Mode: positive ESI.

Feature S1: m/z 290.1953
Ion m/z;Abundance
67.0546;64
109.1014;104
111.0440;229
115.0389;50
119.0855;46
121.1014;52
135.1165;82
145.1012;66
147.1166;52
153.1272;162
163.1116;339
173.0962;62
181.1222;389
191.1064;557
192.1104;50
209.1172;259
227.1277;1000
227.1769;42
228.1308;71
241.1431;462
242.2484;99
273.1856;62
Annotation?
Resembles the [M+NH4]+ spectrum of 4-Oxododecanedioic acid (O=C(O)CCCCCCCC(=O)CCC(=O)O, m/z 262.1649); the precursor differs by +C2H4. 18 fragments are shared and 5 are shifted. So [M+NH4]+ of C14H24O5. The scaffold is a hypothesis. Elutes at 307 s.
Fragment ions: 227.1277: C12H19O4+ loss of C2H9NO; 209.1172: C12H17O3+ loss of C2H11NO2; 191.1064: C12H15O2+ loss of C2H13NO3; 181.1222: C11H17O2+ loss of C3H11NO3; 173.0962: C12H13O+ loss of C2H15NO4; 163.1116: C11H15O+ loss of C3H13NO4; 153.1272: C10H17O+ loss of C4H11NO4; 147.1166: C11H15+ loss of C3H13NO5; 145.1012: C11H13+ loss of C3H15NO5; 135.1165: C10H15+ loss of C4H13NO5; 121.1014: C9H13+ loss of C5H15NO5; 119.0855: C9H11+ loss of C5H17NO5; 111.0440: C6H7O2+ loss of C8H21NO3; 109.1014: C8H13+ loss of C6H15NO5

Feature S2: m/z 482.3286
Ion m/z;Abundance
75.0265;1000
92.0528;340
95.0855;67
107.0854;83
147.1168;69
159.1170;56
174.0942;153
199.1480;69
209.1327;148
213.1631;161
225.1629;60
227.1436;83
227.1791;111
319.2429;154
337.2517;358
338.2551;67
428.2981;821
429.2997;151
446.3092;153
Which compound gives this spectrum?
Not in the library, but it fragments like Met-CA (CSCCC(NC(=O)CCC(C)C1CCC2C3C(O)CC4CC(O)CCC4(C)C3CC(O)C12C)C(=O)O) offset by -58.0055 = -C2H2O2. (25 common, 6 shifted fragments) So [M+H]+ of C27H47NO4S. The scaffold is a hypothesis. Elutes at 308 s.
Fragment ions: 446.3092: C27H44NO2S+ loss of 2 H2O; 428.2981: C27H42NOS+ loss of 3 H2O; 337.2517: C24H33O+ loss of C3H15NO3S; 319.2429: C24H31+ loss of C3H17NO4S; 227.1791: C17H23+; 227.1436: C16H19O+; 225.1629: C17H21+; 213.1631: C16H21+; 209.1327: C16H17+; 199.1480: C15H19+; 174.0942: C8H16NOS+; 159.1170: C12H15+; 147.1168: C11H15+; 107.0854: C8H11+; 95.0855: C7H11+; 92.0528: C3H10NS+; 75.0265: C3H7S+

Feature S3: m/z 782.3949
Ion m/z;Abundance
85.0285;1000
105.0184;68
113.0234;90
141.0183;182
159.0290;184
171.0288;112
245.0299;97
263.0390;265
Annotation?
Ion C39H60NO15+, likely [M+NH4]+ of C39H56O15; structure open. Estimated probability 0.91. Elutes at 309 s.
Fragment ions: 263.0390: C9H11O9+; 245.0299: C9H9O8+; 171.0288: C7H7O5+; 159.0290: C6H7O5+; 141.0183: C6H5O4+; 113.0234: C5H5O3+; 105.0184: C3H5O4+; 85.0285: C4H5O2+

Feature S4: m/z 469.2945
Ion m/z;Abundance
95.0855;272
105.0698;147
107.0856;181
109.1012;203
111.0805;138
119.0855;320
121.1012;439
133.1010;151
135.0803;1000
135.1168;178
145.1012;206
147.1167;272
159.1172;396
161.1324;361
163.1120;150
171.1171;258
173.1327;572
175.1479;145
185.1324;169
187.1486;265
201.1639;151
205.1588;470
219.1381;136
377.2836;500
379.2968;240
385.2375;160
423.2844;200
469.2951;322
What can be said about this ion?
Ion formula C29H41O5+; adduct and structure open. Estimated probability 0.92. Elutes at 312 s.
Fragment ions: 469.2951: precursor; 385.2375: C24H33O4+ loss of C5H8O; 377.2836: C27H37O+ loss of C2H4O4; 219.1381: C14H19O2+; 205.1588: C14H21O+; 201.1639: C15H21+; 187.1486: C14H19+; 185.1324: C14H17+; 175.1479: C13H19+; 173.1327: C13H17+; 171.1171: C13H15+; 163.1120: C11H15O+; 161.1324: C12H17+; 159.1172: C12H15+; 147.1167: C11H15+; 145.1012: C11H13+; 135.1168: C10H15+; 135.0803: C9H11O+; 133.1010: C10H13+; 121.1012: C9H13+; 119.0855: C9H11+; 111.0805: C7H11O+; 109.1012: C8H13+; 107.0856: C8H11+; 105.0698: C8H9+; 95.0855: C7H11+

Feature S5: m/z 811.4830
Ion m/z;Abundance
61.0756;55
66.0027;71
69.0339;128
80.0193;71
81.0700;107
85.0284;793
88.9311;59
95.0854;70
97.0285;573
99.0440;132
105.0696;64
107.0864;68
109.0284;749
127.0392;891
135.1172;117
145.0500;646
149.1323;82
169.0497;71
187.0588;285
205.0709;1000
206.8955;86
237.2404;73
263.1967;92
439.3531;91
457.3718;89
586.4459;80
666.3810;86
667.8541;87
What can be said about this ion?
Ion C43H71O14+, likely [M+H]+ of C43H70O14; structure open. Likely class: Prenol lipids. Estimated probability 0.94. Elutes at 313 s.
Fragment ions: 205.0709: C8H13O6+; 169.0497: C8H9O4+; 149.1323: C11H17+; 145.0500: C6H9O4+; 135.1172: C10H15+; 127.0392: C6H7O3+; 109.0284: C6H5O2+; 107.0864: C8H11+; 105.0696: C8H9+; 99.0440: C5H7O2+; 97.0285: C5H5O2+; 95.0854: C7H11+; 85.0284: C4H5O2+; 81.0700: C6H9+; 69.0339: C4H5O+

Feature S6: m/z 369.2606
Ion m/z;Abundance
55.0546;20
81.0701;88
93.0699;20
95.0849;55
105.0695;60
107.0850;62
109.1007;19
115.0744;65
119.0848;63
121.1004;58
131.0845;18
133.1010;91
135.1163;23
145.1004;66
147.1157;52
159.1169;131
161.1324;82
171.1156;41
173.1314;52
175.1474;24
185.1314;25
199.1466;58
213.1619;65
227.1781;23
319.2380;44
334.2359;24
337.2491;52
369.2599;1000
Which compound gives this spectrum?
Ion C19H38NaO5+, likely [M+Na]+ of C19H38O5; structure open. Likely class: Fatty Acyls. This ion alone may not settle the call. Estimated probability 0.92. Elutes at 317 s.
Fragment ions: 369.2599: precursor; 175.1474: C13H19+ loss of C6H19NaO5; 161.1324: C12H17+; 159.1169: C12H15+; 145.1004: C11H13+; 135.1163: C10H15+; 133.1010: C10H13+; 121.1004: C9H13+; 119.0848: C9H11+; 115.0744: C6H11O2+; 109.1007: C8H13+; 107.0850: C8H11+; 105.0695: C8H9+; 95.0849: C7H11+; 93.0699: C7H9+; 81.0701: C6H9+; 55.0546: C4H7+

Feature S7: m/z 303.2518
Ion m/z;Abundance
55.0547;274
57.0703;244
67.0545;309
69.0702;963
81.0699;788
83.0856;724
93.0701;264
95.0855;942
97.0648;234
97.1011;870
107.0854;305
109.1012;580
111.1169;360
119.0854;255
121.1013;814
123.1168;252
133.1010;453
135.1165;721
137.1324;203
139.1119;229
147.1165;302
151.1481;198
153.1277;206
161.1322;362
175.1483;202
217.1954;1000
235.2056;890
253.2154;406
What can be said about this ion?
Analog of Nephrosteranic acid (CCCCCCCCCCCC1OC(=O)C(C)C1C(=O)O); mass difference +4.0313, +H4. (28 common, 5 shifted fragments) Formula C17H34O4, [M+H]+. The formula is firmer than the structure. Elutes at 320 s.
Fragment ions: 235.2056: C16H27O+ loss of CH8O3; 217.1954: C16H25+ loss of CH10O4; 161.1322: C12H17+ loss of C5H18O4; 151.1481: C11H19+ loss of C6H16O4; 147.1165: C11H15+ loss of C6H20O4; 137.1324: C10H17+ loss of C7H18O4; 135.1165: C10H15+ loss of C7H20O4; 133.1010: C10H13+ loss of C7H22O4; 123.1168: C9H15+ loss of C8H20O4; 121.1013: C9H13+ loss of C8H22O4; 119.0854: C9H11+ loss of C8H24O4; 111.1169: C8H15+ loss of C9H20O4; 109.1012: C8H13+ loss of C9H22O4; 107.0854: C8H11+ loss of C9H24O4; 97.1011: C7H13+; 97.0648: C6H9O+; 95.0855: C7H11+; 93.0701: C7H9+; 83.0856: C6H11+; 81.0699: C6H9+; 69.0702: C5H9+; 67.0545: C5H7+; 57.0703: C4H9+; 55.0547: C4H7+

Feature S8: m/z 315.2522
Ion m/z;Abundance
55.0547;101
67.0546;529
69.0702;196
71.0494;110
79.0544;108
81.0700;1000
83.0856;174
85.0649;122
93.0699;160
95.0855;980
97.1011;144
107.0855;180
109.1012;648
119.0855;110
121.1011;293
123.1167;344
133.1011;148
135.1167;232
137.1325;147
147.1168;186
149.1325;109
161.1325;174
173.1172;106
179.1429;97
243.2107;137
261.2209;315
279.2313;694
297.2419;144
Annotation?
Ion C18H35O4+, likely [M+H]+ of C18H34O4; structure open. Estimated probability 0.81. Elutes at 321 s.
Fragment ions: 297.2419: C18H33O3+ loss of H2O; 279.2313: C18H31O2+ loss of 2 H2O; 261.2209: C18H29O+ loss of 3 H2O; 243.2107: C18H27+ loss of H8O4; 173.1172: C9H17O3+ loss of C9H18O; 161.1325: C12H17+ loss of C6H18O4; 149.1325: C11H17+ loss of C7H18O4; 147.1168: C11H15+ loss of C7H20O4; 137.1325: C10H17+ loss of C8H18O4; 135.1167: C10H15+ loss of C8H20O4; 133.1011: C10H13+ loss of C8H22O4; 123.1167: C9H15+ loss of C9H20O4; 121.1011: C9H13+ loss of C9H22O4; 119.0855: C9H11+ loss of C9H24O4; 109.1012: C8H13+; 107.0855: C8H11+; 97.1011: C7H13+; 95.0855: C7H11+; 93.0699: C7H9+; 85.0649: C5H9O+; 83.0856: C6H11+; 81.0700: C6H9+; 79.0544: C6H7+; 71.0494: C4H7O+; 69.0702: C5H9+; 67.0546: C5H7+; 55.0547: C4H7+
Possible structures for C18H34O4 [M+H]+ (probability): 18-hydroxy-(9,10)-epoxy-octadecanoate, O=C(O)CCCCCCCC1OC1CCCCCCCCO: 10%; none of these: 90%

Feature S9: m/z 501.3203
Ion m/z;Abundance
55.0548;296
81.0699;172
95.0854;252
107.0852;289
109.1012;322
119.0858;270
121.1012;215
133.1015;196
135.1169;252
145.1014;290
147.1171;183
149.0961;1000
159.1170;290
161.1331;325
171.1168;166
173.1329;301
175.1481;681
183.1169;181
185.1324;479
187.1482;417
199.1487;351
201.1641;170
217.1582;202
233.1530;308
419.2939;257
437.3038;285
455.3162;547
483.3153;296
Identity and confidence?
Ion formula C30H45O6+; adduct and structure open. Likely class: Prenol lipids. Estimated probability 1.00. Elutes at 324 s.
Fragment ions: 455.3162: C29H43O4+ loss of CH2O2; 437.3038: C29H41O3+ loss of CH2O2 + H2O; 419.2939: C29H39O2+ loss of CH6O4; 233.1530: C15H21O2+; 217.1582: C15H21O+; 201.1641: C15H21+; 199.1487: C15H19+; 187.1482: C14H19+; 185.1324: C14H17+; 183.1169: C14H15+; 175.1481: C13H19+; 173.1329: C13H17+; 171.1168: C13H15+; 161.1331: C12H17+; 159.1170: C12H15+; 149.0961: C10H13O+; 147.1171: C11H15+; 145.1014: C11H13+; 135.1169: C10H15+; 133.1015: C10H13+; 121.1012: C9H13+; 119.0858: C9H11+; 109.1012: C8H13+; 107.0852: C8H11+; 95.0854: C7H11+; 81.0699: C6H9+; 55.0548: C4H7+

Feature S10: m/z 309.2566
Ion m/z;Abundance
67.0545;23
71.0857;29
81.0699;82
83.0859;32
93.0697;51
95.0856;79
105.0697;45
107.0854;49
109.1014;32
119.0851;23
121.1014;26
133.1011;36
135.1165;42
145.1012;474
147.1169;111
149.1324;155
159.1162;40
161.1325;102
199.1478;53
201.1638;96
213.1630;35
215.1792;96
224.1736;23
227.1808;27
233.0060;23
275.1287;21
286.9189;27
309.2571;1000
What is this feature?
Ion formula C23H33+; adduct and structure open. Possibly formed in the source. Estimated probability 0.90. Elutes at 326 s.
Fragment ions: 309.2571: precursor; 215.1792: C16H23+ loss of C7H10; 213.1630: C16H21+ loss of C7H12; 201.1638: C15H21+ loss of C8H12; 199.1478: C15H19+ loss of C8H14; 161.1325: C12H17+ loss of C11H16; 159.1162: C12H15+ loss of C11H18; 149.1324: C11H17+ loss of C12H16; 147.1169: C11H15+ loss of C12H18; 145.1012: C11H13+ loss of C12H20; 135.1165: C10H15+ loss of C13H18; 133.1011: C10H13+ loss of C13H20; 121.1014: C9H13+ loss of C14H20; 119.0851: C9H11+ loss of C14H22; 109.1014: C8H13+; 107.0854: C8H11+; 105.0697: C8H9+; 95.0856: C7H11+; 93.0697: C7H9+; 83.0859: C6H11+; 81.0699: C6H9+; 71.0857: C5H11+; 67.0545: C5H7+

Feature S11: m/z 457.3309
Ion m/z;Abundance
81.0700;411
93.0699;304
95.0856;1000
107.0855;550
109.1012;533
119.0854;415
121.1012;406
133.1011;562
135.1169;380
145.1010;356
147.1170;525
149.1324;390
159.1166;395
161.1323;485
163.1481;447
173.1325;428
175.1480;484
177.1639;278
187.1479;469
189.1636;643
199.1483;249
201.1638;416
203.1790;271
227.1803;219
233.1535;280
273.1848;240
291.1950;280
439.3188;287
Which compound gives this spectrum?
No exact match. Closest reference: Betulonic acid, C=C(C)C1CCC2(C(=O)O)CCC3(C)C(CCC4C5(C)CCC(=O)C(C)(C)C5CCC43C)C12 ([M+H]+ 455.3520), shifted by +1.9793 (+O -CH2). (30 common, 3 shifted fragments) Likely C29H44O4, observed as [M+H]+. The formula is firmer than the structure. Elutes at 327 s.
Fragment ions: 439.3188: C29H43O3+ loss of H2O; 233.1535: C15H21O2+; 203.1790: C15H23+; 201.1638: C15H21+; 189.1636: C14H21+; 187.1479: C14H19+; 177.1639: C13H21+; 175.1480: C13H19+; 173.1325: C13H17+; 163.1481: C12H19+; 161.1323: C12H17+; 159.1166: C12H15+; 149.1324: C11H17+; 147.1170: C11H15+; 145.1010: C11H13+; 135.1169: C10H15+; 133.1011: C10H13+; 121.1012: C9H13+; 119.0854: C9H11+; 109.1012: C8H13+; 107.0855: C8H11+; 95.0856: C7H11+; 93.0699: C7H9+; 81.0700: C6H9+

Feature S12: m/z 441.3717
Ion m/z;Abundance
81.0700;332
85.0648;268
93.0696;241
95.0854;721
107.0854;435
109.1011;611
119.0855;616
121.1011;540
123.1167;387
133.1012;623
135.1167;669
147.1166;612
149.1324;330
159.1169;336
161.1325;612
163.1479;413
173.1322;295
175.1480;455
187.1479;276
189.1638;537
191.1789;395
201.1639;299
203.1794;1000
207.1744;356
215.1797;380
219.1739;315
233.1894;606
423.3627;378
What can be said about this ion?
Ion formula C30H49O2+; adduct and structure open. Likely class: Prenol lipids. Estimated probability 1.00. Elutes at 327 s.
Fragment ions: 423.3627: C30H47O+ loss of H2O; 233.1894: C16H25O+; 219.1739: C15H23O+; 215.1797: C16H23+; 207.1744: C14H23O+; 203.1794: C15H23+; 201.1639: C15H21+; 191.1789: C14H23+; 189.1638: C14H21+; 187.1479: C14H19+; 175.1480: C13H19+; 173.1322: C13H17+; 163.1479: C12H19+; 161.1325: C12H17+; 159.1169: C12H15+; 149.1324: C11H17+; 147.1166: C11H15+; 135.1167: C10H15+; 133.1012: C10H13+; 123.1167: C9H15+; 121.1011: C9H13+; 119.0855: C9H11+; 109.1011: C8H13+; 107.0854: C8H11+; 95.0854: C7H11+; 93.0696: C7H9+; 85.0648: C5H9O+; 81.0700: C6H9+

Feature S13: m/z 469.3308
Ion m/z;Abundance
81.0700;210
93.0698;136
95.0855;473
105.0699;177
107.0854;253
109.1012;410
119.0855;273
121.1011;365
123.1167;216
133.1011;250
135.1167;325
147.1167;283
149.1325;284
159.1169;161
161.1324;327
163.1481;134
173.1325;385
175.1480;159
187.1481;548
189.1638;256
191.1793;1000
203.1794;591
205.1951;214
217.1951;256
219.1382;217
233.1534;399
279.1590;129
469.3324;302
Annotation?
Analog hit: 3-O-acetyl-11-hydroxy-beta-boswellic acid | CC(=O)OC1CCC2(C)C(CCC3(C)C2C(O)C=C2C4C(C)C(C)CCC4(C)CCC23C)C1(C)C(=O)O | [M+H-H2O]+ | delta -28.0313 | -C2H4. 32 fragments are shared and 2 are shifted. That gives C30H45O4+. Treat the relationship as a lead only. Elutes at 329 s.
Fragment ions: 469.3324: precursor; 233.1534: C15H21O2+; 219.1382: C14H19O2+; 217.1951: C16H25+; 205.1951: C15H25+; 203.1794: C15H23+; 191.1793: C14H23+; 189.1638: C14H21+; 187.1481: C14H19+; 175.1480: C13H19+; 173.1325: C13H17+; 163.1481: C12H19+; 161.1324: C12H17+; 159.1169: C12H15+; 149.1325: C11H17+; 147.1167: C11H15+; 135.1167: C10H15+; 133.1011: C10H13+; 123.1167: C9H15+; 121.1011: C9H13+; 119.0855: C9H11+; 109.1012: C8H13+; 107.0854: C8H11+; 105.0699: C8H9+; 95.0855: C7H11+; 93.0698: C7H9+; 81.0700: C6H9+

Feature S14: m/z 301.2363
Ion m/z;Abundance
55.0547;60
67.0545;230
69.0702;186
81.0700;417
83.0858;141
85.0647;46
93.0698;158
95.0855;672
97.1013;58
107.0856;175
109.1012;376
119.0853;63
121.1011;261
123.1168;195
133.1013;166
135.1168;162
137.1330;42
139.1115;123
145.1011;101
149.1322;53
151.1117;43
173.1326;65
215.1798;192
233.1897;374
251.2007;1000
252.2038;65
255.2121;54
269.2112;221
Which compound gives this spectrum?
Ion C17H33O4+, likely [M+H]+ of C17H32O4; structure open. Likely class: Fatty Acyls. Estimated probability 0.98. Elutes at 332 s.
Fragment ions: 269.2112: C16H29O3+ loss of CH4O; 251.2007: C16H27O2+ loss of CH6O2; 233.1897: C16H25O+ loss of CH8O3; 215.1798: C16H23+ loss of CH10O4; 151.1117: C10H15O+ loss of C7H18O3; 149.1322: C11H17+ loss of C6H16O4; 145.1011: C11H13+ loss of C6H20O4; 139.1115: C9H15O+ loss of C8H18O3; 137.1330: C10H17+ loss of C7H16O4; 135.1168: C10H15+ loss of C7H18O4; 133.1013: C10H13+ loss of C7H20O4; 123.1168: C9H15+ loss of C8H18O4; 121.1011: C9H13+ loss of C8H20O4; 119.0853: C9H11+ loss of C8H22O4; 109.1012: C8H13+ loss of C9H20O4; 107.0856: C8H11+ loss of C9H22O4; 97.1013: C7H13+; 95.0855: C7H11+; 93.0698: C7H9+; 85.0647: C5H9O+; 83.0858: C6H11+; 81.0700: C6H9+; 69.0702: C5H9+; 67.0545: C5H7+; 55.0547: C4H7+
Possible structures for C17H32O4 [M+H]+ (probability): methyl 16-hydroxy-9-oxohexadecanoate, COC(=O)CCCCCCCC(=O)CCCCCCCO: 49%; methyl 16-hydroxy-8-oxohexadecanoate, COC(=O)CCCCCCC(=O)CCCCCCCCO: 5%; none of these: 46%

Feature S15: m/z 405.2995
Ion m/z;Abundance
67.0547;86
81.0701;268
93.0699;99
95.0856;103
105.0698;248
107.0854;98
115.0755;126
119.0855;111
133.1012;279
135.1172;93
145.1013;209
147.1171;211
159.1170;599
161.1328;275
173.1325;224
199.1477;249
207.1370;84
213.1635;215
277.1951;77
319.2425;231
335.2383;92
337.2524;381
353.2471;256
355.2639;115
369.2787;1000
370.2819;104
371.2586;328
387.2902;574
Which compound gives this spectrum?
[M+H]+ of C25H40O4; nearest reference COC(=O)CCC(C)C1CCC2C3CC(=O)C4CC(O)CCC4(C)C3CCC12C, or a close isomer. Compound class: Lipids and lipid-like molecules > Steroids and steroid derivatives. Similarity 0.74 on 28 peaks. Elutes at 334 s.
Fragment ions: 387.2902: C25H39O3+ loss of H2O; 369.2787: C25H37O2+ loss of 2 H2O; 355.2639: C24H35O2+ loss of CH6O2; 337.2524: C24H33O+ loss of CH8O3; 319.2425: C24H31+ loss of CH10O4; 213.1635: C16H21+ loss of C9H20O4; 207.1370: C13H19O2+ loss of C12H22O2; 199.1477: C15H19+; 173.1325: C13H17+; 161.1328: C12H17+; 159.1170: C12H15+; 147.1171: C11H15+; 145.1013: C11H13+; 135.1172: C10H15+; 133.1012: C10H13+; 119.0855: C9H11+; 115.0755: C6H11O2+; 107.0854: C8H11+; 105.0698: C8H9+; 95.0856: C7H11+; 93.0699: C7H9+; 81.0701: C6H9+

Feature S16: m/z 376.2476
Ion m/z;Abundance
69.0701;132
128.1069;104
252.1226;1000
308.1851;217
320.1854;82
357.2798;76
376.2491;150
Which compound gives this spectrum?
Ion formula C22H34NO4+; adduct and structure open. Estimated probability 0.97. Elutes at 339 s.
Fragment ions: 376.2491: precursor; 320.1854: C18H26NO4+ loss of C4H8; 308.1851: C17H26NO4+ loss of C5H8; 252.1226: C13H18NO4+ loss of C9H16; 128.1069: C7H14NO+; 69.0701: C5H9+

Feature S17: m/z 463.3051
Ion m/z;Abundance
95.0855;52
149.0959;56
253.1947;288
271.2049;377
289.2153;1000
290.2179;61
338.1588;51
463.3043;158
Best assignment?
Ion C27H43O6+, likely [M+H]+ of C27H42O6; structure open. Estimated probability 0.95. Elutes at 339 s.
Fragment ions: 463.3043: precursor; 289.2153: C19H29O2+ loss of C8H14O4; 271.2049: C19H27O+ loss of C8H16O5; 253.1947: C19H25+; 149.0959: C10H13O+; 95.0855: C7H11+

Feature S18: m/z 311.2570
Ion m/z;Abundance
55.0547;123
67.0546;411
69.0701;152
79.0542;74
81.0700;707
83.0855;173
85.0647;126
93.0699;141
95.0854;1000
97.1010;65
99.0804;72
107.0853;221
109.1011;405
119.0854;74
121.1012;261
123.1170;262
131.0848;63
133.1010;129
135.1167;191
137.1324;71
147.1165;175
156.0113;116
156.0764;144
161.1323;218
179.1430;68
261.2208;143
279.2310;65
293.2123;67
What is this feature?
Ion formula C19H35O3+; adduct and structure open. Estimated probability 1.00. Elutes at 344 s.
Fragment ions: 279.2310: C18H31O2+ loss of CH4O; 261.2208: C18H29O+ loss of CH6O2; 179.1430: C12H19O+ loss of C7H16O2; 161.1323: C12H17+ loss of C7H18O3; 147.1165: C11H15+ loss of C8H20O3; 137.1324: C10H17+ loss of C9H18O3; 135.1167: C10H15+ loss of C9H20O3; 133.1010: C10H13+ loss of C9H22O3; 131.0848: C10H11+ loss of C9H24O3; 123.1170: C9H15+ loss of C10H20O3; 121.1012: C9H13+ loss of C10H22O3; 119.0854: C9H11+ loss of C10H24O3; 109.1011: C8H13+; 107.0853: C8H11+; 99.0804: C6H11O+; 97.1010: C7H13+; 95.0854: C7H11+; 93.0699: C7H9+; 85.0647: C5H9O+; 83.0855: C6H11+; 81.0700: C6H9+; 79.0542: C6H7+; 69.0701: C5H9+; 67.0546: C5H7+; 55.0547: C4H7+

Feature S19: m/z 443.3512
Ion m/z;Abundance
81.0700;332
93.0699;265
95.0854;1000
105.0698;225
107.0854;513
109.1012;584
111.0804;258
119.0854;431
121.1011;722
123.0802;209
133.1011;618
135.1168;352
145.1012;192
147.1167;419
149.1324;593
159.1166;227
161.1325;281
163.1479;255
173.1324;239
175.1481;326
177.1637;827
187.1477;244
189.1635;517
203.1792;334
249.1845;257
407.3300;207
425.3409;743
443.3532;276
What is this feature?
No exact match. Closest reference: Soyaspongenol C, CC1(C)C=CC2(C)CCC3(C)C(=CCC4C5(C)CCC(O)C(C)(CO)C5CCC43C)C2C1 ([M+H]+ 441.3727), shifted by +1.9793 (+O -CH2). (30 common, 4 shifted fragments) That gives C29H46O3 ([M+H]+). Treat the relationship as a lead only. Elutes at 349 s.
Fragment ions: 443.3532: precursor; 425.3409: C29H45O2+ loss of H2O; 249.1845: C16H25O2+ loss of C13H22O; 203.1792: C15H23+; 189.1635: C14H21+; 187.1477: C14H19+; 177.1637: C13H21+; 175.1481: C13H19+; 173.1324: C13H17+; 163.1479: C12H19+; 161.1325: C12H17+; 159.1166: C12H15+; 149.1324: C11H17+; 147.1167: C11H15+; 145.1012: C11H13+; 135.1168: C10H15+; 133.1011: C10H13+; 123.0802: C8H11O+; 121.1011: C9H13+; 119.0854: C9H11+; 111.0804: C7H11O+; 109.1012: C8H13+; 107.0854: C8H11+; 105.0698: C8H9+; 95.0854: C7H11+; 93.0699: C7H9+; 81.0700: C6H9+

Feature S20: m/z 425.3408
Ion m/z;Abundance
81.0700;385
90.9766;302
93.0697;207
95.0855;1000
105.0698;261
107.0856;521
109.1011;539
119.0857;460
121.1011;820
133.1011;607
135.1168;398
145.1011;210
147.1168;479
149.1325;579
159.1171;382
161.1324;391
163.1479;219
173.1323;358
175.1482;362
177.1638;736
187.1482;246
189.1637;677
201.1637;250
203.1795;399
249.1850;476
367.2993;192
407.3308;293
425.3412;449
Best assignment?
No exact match. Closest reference: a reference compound, CC(=CCCC(C)C1CCC2(C)C3=CCC4C(C)(C)C(=O)CCC4(C)C3CCC12C)C(=O)O ([M+H]+ 455.3520), shifted by -30.0106 (-CH2O). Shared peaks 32, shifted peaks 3. So [M+H]+ of C29H44O2. The scaffold is a hypothesis. Possibly an in-source product of S19. Elutes at 349 s.
Fragment ions: 425.3412: precursor; 407.3308: C29H43O+ loss of H2O; 249.1850: C16H25O2+ loss of C13H20; 203.1795: C15H23+; 201.1637: C15H21+; 189.1637: C14H21+; 187.1482: C14H19+; 177.1638: C13H21+; 175.1482: C13H19+; 173.1323: C13H17+; 163.1479: C12H19+; 161.1324: C12H17+; 159.1171: C12H15+; 149.1325: C11H17+; 147.1168: C11H15+; 145.1011: C11H13+; 135.1168: C10H15+; 133.1011: C10H13+; 121.1011: C9H13+; 119.0857: C9H11+; 109.1011: C8H13+; 107.0856: C8H11+; 105.0698: C8H9+; 95.0855: C7H11+; 93.0697: C7H9+; 81.0700: C6H9+

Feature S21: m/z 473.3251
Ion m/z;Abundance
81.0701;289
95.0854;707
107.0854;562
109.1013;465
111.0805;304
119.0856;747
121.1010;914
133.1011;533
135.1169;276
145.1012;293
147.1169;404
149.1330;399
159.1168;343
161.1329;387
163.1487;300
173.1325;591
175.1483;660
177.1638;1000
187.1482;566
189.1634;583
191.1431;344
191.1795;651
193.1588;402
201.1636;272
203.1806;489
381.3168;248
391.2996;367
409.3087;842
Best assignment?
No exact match. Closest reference: Platanic acid, CC(=O)C1CCC2(C(=O)O)CCC3(C)C(CCC4C5(C)CCC(O)C(C)(C)C5CCC43C)C12 ([M+H]+ 459.3469), shifted by +13.9793 (+O -H2). (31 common, 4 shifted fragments) Likely C29H44O5, observed as [M+H]+. Reads as CH2 oxidized to a carbonyl. Treat the relationship as a lead only. Elutes at 350 s.
Fragment ions: 409.3087: C28H41O2+ loss of CH2O2 + H2O; 391.2996: C28H39O+ loss of CH6O4; 201.1636: C15H21+; 191.1795: C14H23+; 191.1431: C13H19O+; 189.1634: C14H21+; 187.1482: C14H19+; 177.1638: C13H21+; 175.1483: C13H19+; 173.1325: C13H17+; 163.1487: C12H19+; 161.1329: C12H17+; 159.1168: C12H15+; 149.1330: C11H17+; 147.1169: C11H15+; 145.1012: C11H13+; 135.1169: C10H15+; 133.1011: C10H13+; 121.1010: C9H13+; 119.0856: C9H11+; 109.1013: C8H13+; 107.0854: C8H11+; 95.0854: C7H11+; 81.0701: C6H9+

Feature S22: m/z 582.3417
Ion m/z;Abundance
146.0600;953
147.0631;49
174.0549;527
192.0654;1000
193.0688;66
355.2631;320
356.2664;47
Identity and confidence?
Ion C34H48NO7+, likely [M+H]+ of C34H47NO7; structure open. Likely class: Steroids and steroid derivatives. Estimated probability 0.96. Elutes at 352 s.
Fragment ions: 355.2631: C24H35O2+; 192.0654: C10H10NO3+; 174.0549: C10H8NO2+; 146.0600: C9H8NO+
Possible structures for C34H47NO7 [M+H]+ (probability): CC(CCC(=O)O)C1CCC2C3C(O)CC4CC(OC(=O)CC5C(=O)Nc6ccccc65)CCC4(C)C3CC(O)C12C (in silico): 17%; none of these: 83%

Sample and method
Organism or sample type: Mus musculus
Acquired on: Q Exactive
Study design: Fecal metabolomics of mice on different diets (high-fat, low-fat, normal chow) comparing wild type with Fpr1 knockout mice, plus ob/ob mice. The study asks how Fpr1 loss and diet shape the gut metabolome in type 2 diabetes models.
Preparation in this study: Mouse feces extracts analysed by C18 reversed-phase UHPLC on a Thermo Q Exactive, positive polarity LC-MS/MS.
Genotype: ob/ob leptin-deficient
Material: feces
Medium: normal chow diet
Data set: SEED - Fpr1
